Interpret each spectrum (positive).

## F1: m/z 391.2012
m/z 56.0504 (3); 61.0115 (24) C2H5S+; 70.0659 (100) C4H8N+; 72.0816 (11) C4H10N+; 83.0611 (8) C4H7N2+; 84.0450 (14) C4H6NO+; 84.0815 (11) C5H10N+; 86.0971 (11) C5H12N+; 101.0713 (4) C4H9N2O+; 104.0533 (3); 116.0711 (3); 118.0688 (88) C5H12NS+; 120.0811 (14) C8H10N+; 124.0761 (5) C7H10NO+; 125.0796 (3); 129.1023 (9) C6H13N2O+; 149.0235 (8) C8H5O3+; 159.0918 (4) C10H11N2+; 163.0899 (6) C6H15N2OS+; 170.0600 (4); 183.1130 (8) C9H15N2O2+; 228.1348 (19) C10H18N3O3+ loss of C6H13NO2S; 229.1185 (9) C10H17N2O4+ loss of C6H14N2OS; 246.1259 (5); 246.1482 (9); 274.1223 (19) C11H20N3O3S+ loss of C5H11NO2; 374.1754 (3); 391.1995 (17) C16H31N4O5S+ precursor
Result: Likely formula C16H30N4O5S ([M+H]+, ion C16H31N4O5S+). Class: Carboxylic acids and derivatives. Collision energy 27.5.
Chance of each structure for C16H30N4O5S [M+H]+: CNC(CCSC)C(=O)NC(CCC(N)=O)C(=O)NC(C(=O)O)C(C)C (in silico), p=0.12 | not listed, p=0.88

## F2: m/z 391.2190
m/z 56.0504 (19) C3H6N+; 58.0660 (7) C3H8N+; 70.0658 (7) C4H8N+; 72.0816 (5) C4H10N+; 74.0608 (75) C3H8NO+; 84.0451 (19) C4H6NO+; 84.0814 (6) C5H10N+; 85.0290 (7) C4H5O2+; 86.0971 (72) C5H12N+; 98.9761 (6); 101.0715 (26) C4H9N2O+; 102.0556 (4) C4H8NO2+; 107.0496 (29) C7H7O+; 142.1229 (12) C8H16NO+; 143.1180 (9) C7H15N2O+; 147.0768 (4); 149.0235 (20) C8H5O3+; 152.0568 (7) C4H10NO5+; 159.0766 (11) C6H11N2O3+; 177.0871 (46) C6H13N2O4+; 187.0721 (4); 187.1442 (100) C9H19N2O2+; 215.1392 (32) C10H19N2O3+ loss of C6H12N2O4; 219.0175 (6); 230.1386 (6) C11H20NO4+ loss of C5H11N3O3; 237.0287 (4); 272.1603 (6); 373.2086 (15) C16H29N4O6+ loss of H2O
Result: Likely formula C16H30N4O7 ([M+H]+, ion C16H31N4O7+). Class: Polypeptides. Collision energy 27.5.

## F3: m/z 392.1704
m/z 69.0708 (2); 70.0658 (4); 84.0812 (2); 85.0290 (3); 86.0972 (11) C5H12N+; 91.0547 (4); 106.0656 (36) C7H8N+; 107.0496 (16) C7H7O+; 118.0654 (2); 120.0810 (16) C8H10N+; 121.0289 (3); 129.0699 (3); 141.0701 (4) C11H9+; 147.0440 (5) C9H7O2+; 154.0775 (4); 167.0860 (5) C13H11+; 169.0885 (3); 184.1117 (3); 197.0836 (3); 212.1071 (100) C14H14NO+ loss of C6H12O6; 213.1094 (2); 230.1180 (86) C14H16NO2+ loss of C6H10O5; 233.1653 (7); 299.0558 (7)
Result: Likely formula C20H25NO7 ([M+H]+, ion C20H26NO7+). Collision energy 27.5.

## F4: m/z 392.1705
m/z 106.0656 (100) C7H8N+; 107.0496 (25) C7H7O+; 118.0654 (4); 124.0760 (2); 212.1071 (8) C14H14NO+ loss of C6H12O6
Result: Ion formula probably C20H26NO7+. Collision energy 27.5.

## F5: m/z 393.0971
m/z 107.0496 (15) C7H7O+; 121.0287 (4) C7H5O2+; 153.0184 (6) C7H5O4+; 165.0182 (2); 213.0548 (2); 287.0550 (100) C15H11O6+ loss of C7H6O
Result: Likely formula C22H16O7 ([M+H]+, ion C22H17O7+). Class: Flavonoids. Collision energy 27.5.

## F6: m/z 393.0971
m/z 107.0496 (15) C7H7O+; 121.0287 (4) C7H5O2+; 153.0184 (6) C7H5O4+; 165.0182 (2); 213.0548 (2); 287.0550 (100) C15H11O6+ loss of C7H6O
Result: Likely formula C22H16O7 ([M+H]+, ion C22H17O7+). Class: Flavonoids. Collision energy 27.5.

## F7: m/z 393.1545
m/z 91.0548 (6) C7H7+; 119.0494 (18) C8H7O+; 121.0287 (3); 147.0441 (100) C9H7O2+; 231.1016 (34) C14H15O3+ loss of C6H10O5; 299.0551 (15)
Result: Ion formula probably C20H25O8+. Collision energy 27.5.

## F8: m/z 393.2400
m/z 55.0551 (6) C4H7+; 57.0345 (5) C3H5O+; 57.0708 (34) C4H9+; 67.0551 (14) C5H7+; 69.0707 (7) C5H9+; 71.0863 (26) C5H11+; 81.0706 (19) C6H9+; 83.0862 (14) C6H11+; 85.1018 (14) C6H13+; 95.0861 (24) C7H11+; 97.1018 (5) C7H13+; 98.9847 (71) H4O4P+; 109.1017 (10) C8H13+; 123.1173 (6) C9H15+; 137.1324 (3); 155.0104 (100) C3H8O5P+; 239.2372 (7) C16H31O+ loss of C3H7O5P
Result: Composition C19H38O6P+; not identified further. Class: Glycerophospholipids. Collision energy 27.5.
Chance of each structure for C19H37O6P [M+H]+: CPA(16:0/0:0), CCCCCCCCCCCCCCCC(=O)OCC1COP(=O)(O)O1, p=0.30 | not listed, p=0.70

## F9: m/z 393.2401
m/z 55.0552 (7) C4H7+; 57.0344 (5) C3H5O+; 57.0708 (36) C4H9+; 67.0551 (13) C5H7+; 69.0707 (8) C5H9+; 71.0864 (25) C5H11+; 81.0706 (19) C6H9+; 83.0862 (12) C6H11+; 85.1019 (13) C6H13+; 93.0704 (2); 95.0861 (26) C7H11+; 97.1018 (5) C7H13+; 98.9847 (72) H4O4P+; 109.1016 (12) C8H13+; 111.1171 (2); 123.1171 (6) C9H15+; 155.0105 (100) C3H8O5P+; 239.2370 (7) C16H31O+ loss of C3H7O5P; 256.0733 (2)
Result: Composition C19H38O6P+; not identified further. Class: Glycerophospholipids. Collision energy 27.5.
Chance of each structure for C19H37O6P [M+H]+: CPA(16:0/0:0), CCCCCCCCCCCCCCCC(=O)OCC1COP(=O)(O)O1, p=0.30 | not listed, p=0.70

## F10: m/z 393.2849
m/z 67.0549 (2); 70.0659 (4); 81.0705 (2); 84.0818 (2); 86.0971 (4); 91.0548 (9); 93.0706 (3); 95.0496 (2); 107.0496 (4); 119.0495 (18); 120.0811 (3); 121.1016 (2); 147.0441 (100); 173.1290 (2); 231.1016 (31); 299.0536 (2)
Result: Unassigned. Collision energy 27.5.

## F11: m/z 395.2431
m/z 55.0551 (15) C4H7+; 67.0551 (39) C5H7+; 69.0707 (17) C5H9+; 79.0550 (61) C6H7+; 81.0706 (44) C6H9+; 91.0548 (64) C7H7+; 93.0705 (71) C7H9+; 95.0861 (29) C7H11+; 105.0704 (63) C8H9+; 107.0860 (40) C8H11+; 117.0700 (16) C9H9+; 119.0859 (53) C9H11+; 121.1014 (27) C9H13+; 129.0701 (11) C10H9+; 131.0855 (19) C10H11+; 133.1014 (51) C10H13+; 135.1171 (29) C10H15+; 143.0856 (14) C11H11+; 145.1010 (24) C11H13+; 147.1169 (40) C11H15+; 149.1329 (17) C11H17+; 159.1172 (16) C12H15+; 161.1324 (28) C12H17+; 175.1484 (14) C13H19+; 231.2116 (13) C17H27+ loss of C5H8O6; 241.1953 (28) C18H25+ loss of C4H10O6; 259.2058 (100) C18H27O+ loss of C4H8O5; 395.2440 (27) C22H35O6+ precursor
Result: Composition C22H35O6+; not identified further. Collision energy 27.5.

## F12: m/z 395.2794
m/z 55.0550 (11) C4H7+; 57.0342 (11) C3H5O+; 57.0706 (8) C4H9+; 67.0551 (57) C5H7+; 69.0343 (100) C4H5O+; 69.0706 (13) C5H9+; 79.0549 (34) C6H7+; 81.0342 (15) C5H5O+; 81.0705 (63) C6H9+; 91.0549 (20) C7H7+; 93.0705 (36) C7H9+; 95.0861 (49) C7H11+; 99.0446 (41) C5H7O2+; 105.0703 (15) C8H9+; 107.0860 (24) C8H11+; 109.1016 (25) C8H13+; 117.0549 (35) C5H9O3+; 119.0856 (14) C9H11+; 121.1015 (20) C9H13+; 123.1173 (11) C9H15+; 131.0855 (11) C10H11+; 133.1015 (16) C10H13+; 135.1169 (14) C10H15+; 145.1009 (11) C11H13+; 149.1326 (9) C11H17+; 159.1167 (8) C12H15+; 261.2218 (20) C18H29O+ loss of C5H10O4; 395.2797 (22) C23H39O5+ precursor
Result: Composition C23H39O5+; not identified further. Collision energy 27.5.

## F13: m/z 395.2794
m/z 55.0551 (40) C4H7+; 67.0551 (45) C5H7+; 69.0707 (23) C5H9+; 71.0499 (27) C4H7O+; 79.0550 (65) C6H7+; 81.0706 (63) C6H9+; 83.0499 (77) C5H7O+; 91.0548 (74) C7H7+; 93.0705 (77) C7H9+; 95.0862 (46) C7H11+; 101.0602 (100) C5H9O2+; 105.0703 (76) C8H9+; 107.0860 (56) C8H11+; 119.0859 (71) C9H11+; 121.1014 (35) C9H13+; 131.0859 (26) C10H11+; 133.1013 (56) C10H13+; 135.1171 (40) C10H15+; 145.1015 (27) C11H13+; 147.1169 (43) C11H15+; 149.1326 (22) C11H17+; 159.1172 (26) C12H15+; 161.1326 (56) C12H17+; 175.1479 (25) C13H19+; 241.1954 (33); 259.2057 (88) C18H27O+ loss of C5H12O4; 277.2163 (60) C18H29O2+ loss of C5H10O3; 377.2691 (20) C23H37O4+ loss of H2O
Result: Composition C23H39O5+; not identified further. Collision energy 27.5.

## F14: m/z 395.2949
m/z 67.0551 (30) C5H7+; 69.0707 (23) C5H9+; 79.0549 (31) C6H7+; 81.0706 (60) C6H9+; 91.0549 (33) C7H7+; 93.0705 (51) C7H9+; 95.0861 (67) C7H11+; 105.0703 (59) C8H9+; 107.0860 (64) C8H11+; 109.1016 (45) C8H13+; 119.0860 (53) C9H11+; 121.1016 (50) C9H13+; 131.0857 (27) C10H11+; 133.1013 (36) C10H13+; 135.1169 (27) C10H15+; 145.1012 (48) C11H13+; 147.1168 (34) C11H15+; 149.1328 (26) C11H17+; 159.1169 (41) C12H15+; 161.1327 (29) C12H17+; 171.1172 (23) C13H15+; 173.1324 (28) C13H17+; 175.1483 (26) C13H19+; 187.1481 (38) C14H19+; 201.1640 (29) C15H21+ loss of C12H18O2; 296.2502 (32); 297.2575 (25); 395.2941 (100) C27H39O2+ precursor
Result: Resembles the [M+H-H2O]+ spectrum of enoxolone (CC1(C(=O)O)CCC2(C)CCC3(C)C(=CC(=O)C4C5(C)CCC(O)C(C)(C)C5CCC43C)C2C1, m/z 453.3363); the precursor differs by -C3H6O. That gives C27H39O2+. Treat the relationship as a lead only. Collision energy 27.5.

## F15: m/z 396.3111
m/z 55.0551 (2); 56.0503 (4); 60.0453 (64) C2H6NO+; 67.0550 (3); 69.0707 (3); 79.0549 (3); 81.0705 (3); 83.0862 (2); 93.0704 (2); 95.0862 (4); 107.0496 (100) C7H7O+; 109.1017 (2); 224.2381 (2); 236.2372 (2); 242.2485 (2); 254.2476 (9); 272.2581 (11); 290.2690 (81) C16H36NO3+ loss of C7H6O; 396.3115 (10) C23H42NO4+ precursor
Result: Composition C23H42NO4+; not identified further. Collision energy 27.5.

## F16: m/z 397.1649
m/z 81.0705 (9) C6H9+; 91.0548 (13) C7H7+; 107.0496 (15) C7H7O+; 119.0493 (9) C8H7O+; 122.0366 (10) C7H6O2+•; 123.0442 (10) C7H7O2+; 129.0699 (10) C10H9+; 131.0855 (9) C10H11+; 137.0599 (92) C8H9O2+; 151.0756 (13) C9H11O2+; 159.0805 (9) C11H11O+; 161.0601 (14) C10H9O2+; 185.0965 (12) C13H13O+; 197.0967 (11) C14H13O+; 198.0675 (18) C13H10O2+•; 199.0751 (11) C13H11O2+ loss of C10H14O4; 213.0910 (23) C14H13O2+ loss of C9H12O4; 215.1066 (11) C14H15O2+ loss of C9H10O4; 225.0915 (12) C15H13O2+ loss of C8H12O4; 243.1019 (17) C15H15O3+ loss of C8H10O3; 255.1022 (10) C16H15O3+ loss of C7H10O3; 273.1128 (69) C16H17O4+ loss of C7H8O2; 307.0954 (12); 349.1424 (9); 351.1221 (10); 354.1462 (17) C21H22O5+•; 379.1536 (13); 397.1652 (100) C23H25O6+ precursor
Result: Composition C23H25O6+; not identified further. Collision energy 27.5.

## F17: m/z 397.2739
m/z 67.0550 (8) C5H7+; 79.0549 (23) C6H7+; 81.0706 (100) C6H9+; 91.0549 (12) C7H7+; 93.0704 (8) C7H9+; 95.0861 (8) C7H11+; 105.0704 (8) C8H9+; 107.0860 (10) C8H11+; 109.0652 (43) C7H9O+; 109.1016 (5) C8H13+; 119.0858 (9) C9H11+; 121.1014 (5) C9H13+; 131.0858 (5) C10H11+; 133.1013 (9) C10H13+; 135.0805 (10) C9H11O+; 145.1011 (7) C11H13+; 147.1171 (4) C11H15+; 157.1014 (5) C12H13+; 159.1171 (7) C12H15+; 161.1330 (4); 173.1327 (4) C13H17+; 185.1325 (4) C14H17+; 187.1483 (5) C14H19+; 203.1433 (4) C14H19O+ loss of C12H18O2; 271.2059 (6) C19H27O+ loss of C7H10O2; 289.2163 (13) C19H29O2+ loss of C7H8O; 379.2632 (7) C26H35O2+ loss of H2O; 397.2740 (69) C26H37O3+ precursor
Result: Likely formula C26H36O3 ([M+H]+, ion C26H37O3+). Class: Steroids and steroid derivatives. Collision energy 27.5.

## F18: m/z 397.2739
m/z 55.0551 (24) C4H7+; 67.0551 (37) C5H7+; 81.0706 (50) C6H9+; 91.0549 (19) C7H7+; 93.0704 (25) C7H9+; 95.0862 (43) C7H11+; 109.1017 (19) C8H13+; 121.0652 (90) C8H9O+; 129.0702 (20) C10H9+; 145.0648 (32) C10H9O+; 147.0805 (53) C10H11O+; 157.0650 (71) C11H9O+; 159.0805 (59) C11H11O+; 161.0963 (28) C11H13O+; 171.0806 (100) C12H11O+; 173.0963 (34) C12H13O+; 183.0806 (30) C13H11O+; 185.0962 (49) C13H13O+; 187.1120 (25) C13H15O+; 197.0964 (31) C14H13O+; 199.1119 (43) C14H15O+ loss of C12H22O2; 211.1121 (24) C15H15O+ loss of C11H22O2; 213.1275 (52) C15H17O+ loss of C11H20O2; 225.1278 (21) C16H17O+ loss of C10H20O2; 227.1433 (28) C16H19O+ loss of C10H18O2; 351.2686 (60) C25H35O+ loss of CH2O2; 379.2636 (40) C26H35O2+ loss of H2O; 397.2730 (71) C26H37O3+ precursor
Result: Composition C26H37O3+; not identified further. Collision energy 27.5.

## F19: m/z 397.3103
m/z 67.0551 (25) C5H7+; 69.0707 (15) C5H9+; 79.0550 (22) C6H7+; 81.0706 (67) C6H9+; 85.0654 (18); 91.0549 (16) C7H7+; 93.0705 (38) C7H9+; 95.0861 (44) C7H11+; 105.0703 (39) C8H9+; 107.0860 (56) C8H11+; 109.1016 (31) C8H13+; 119.0859 (41) C9H11+; 121.1015 (36) C9H13+; 131.0858 (19) C10H11+; 133.1013 (30) C10H13+; 135.1171 (19) C10H15+; 145.1013 (29) C11H13+; 147.1170 (26) C11H15+; 149.1327 (18) C11H17+; 157.1010 (18) C12H13+; 159.1170 (38) C12H15+; 161.1324 (21) C12H17+; 173.1327 (25) C13H17+; 187.1482 (18) C14H19+; 189.1640 (16) C14H21+; 213.1636 (16); 227.1796 (17); 397.3096 (100) C27H41O2+ precursor
Result: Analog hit: enoxolone | CC1(C(=O)O)CCC2(C)CCC3(C)C(=CC(=O)C4C5(C)CCC(O)C(C)(C)C5CCC43C)C2C1 | [M+H-H2O]+ | delta -56.0262 | -C3H4O. Ion formula C27H41O2+. The link is tentative. Collision energy 27.5.

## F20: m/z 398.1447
m/z 57.0342 (2); 61.0292 (2); 69.0343 (9) C4H5O+; 70.0660 (9) C4H8N+; 81.0342 (3); 85.0291 (19) C4H5O2+; 86.0605 (2); 97.0289 (7) C5H5O2+; 107.0496 (5) C7H7O+; 110.0715 (3); 118.0686 (5); 127.0393 (3); 132.0809 (2); 159.0680 (17) C10H9NO+•; 160.0762 (5) C10H10NO+; 170.0606 (4); 172.0758 (34) C11H10NO+; 188.0707 (77) C11H10NO2+; 200.0709 (13) C12H10NO2+ loss of C6H14O7; 218.0812 (25) C12H12NO3+ loss of C6H12O6; 236.0918 (100) C12H14NO4+ loss of C6H10O5; 237.0947 (2); 292.1329 (6); 398.1434 (12) C18H24NO9+ precursor
Result: Likely formula C18H23NO9 ([M+H]+, ion C18H24NO9+). Collision energy 27.5.

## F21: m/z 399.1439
m/z 55.0551 (4) C4H7+; 67.0551 (6) C5H7+; 69.0343 (5) C4H5O+; 69.0707 (5) C5H9+; 79.0550 (4); 81.0342 (7) C5H5O+; 81.0705 (9) C6H9+; 85.0292 (4) C4H5O2+; 91.0548 (10) C7H7+; 93.0705 (5) C7H9+; 95.0499 (4); 95.0861 (7) C7H11+; 103.0547 (7) C8H7+; 105.0340 (8) C7H5O+; 105.0704 (5) C8H9+; 107.0496 (36) C7H7O+; 109.1017 (5) C8H13+; 115.0546 (22) C9H7+; 119.0859 (4) C9H11+; 131.0493 (34) C9H7O+; 131.0857 (4); 133.0650 (4) C9H9O+; 166.0776 (5); 177.0546 (4); 181.1010 (8) C14H13+; 191.0855 (5) C15H11+; 194.0729 (7); 209.0962 (100) C15H13O+ loss of C7H10O6
Result: Composition C22H23O7+; not identified further. Collision energy 27.5.

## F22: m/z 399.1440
m/z 67.0549 (5) C5H7+; 69.0343 (15) C4H5O+; 69.0706 (4); 79.0547 (4); 81.0343 (6) C5H5O+; 81.0706 (6) C6H9+; 85.0290 (4); 91.0548 (11) C7H7+; 93.0704 (4) C7H9+; 95.0860 (5) C7H11+; 97.0289 (10) C5H5O2+; 103.0548 (7) C8H7+; 105.0338 (9) C7H5O+; 105.0702 (5) C8H9+; 107.0496 (38) C7H7O+; 109.1017 (4); 115.0546 (24) C9H7+; 127.0390 (6) C6H7O3+; 131.0494 (31) C9H7O+; 133.0645 (4); 166.0779 (4); 181.1016 (6) C14H13+; 194.0726 (8); 209.0962 (100) C15H13O+ loss of C7H10O6; 237.0915 (4); 301.0345 (4); 313.0349 (7) C16H9O7+ loss of C6H14; 355.0818 (4) C19H15O7+ loss of C3H8
Result: Composition C22H23O7+; not identified further. Collision energy 27.5.

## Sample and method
Study organism: Bletilla striata
Acquired on: Q Exactive
Data set: Reference metabolome of Bletilla striata, several tissues, redundant spectra removed
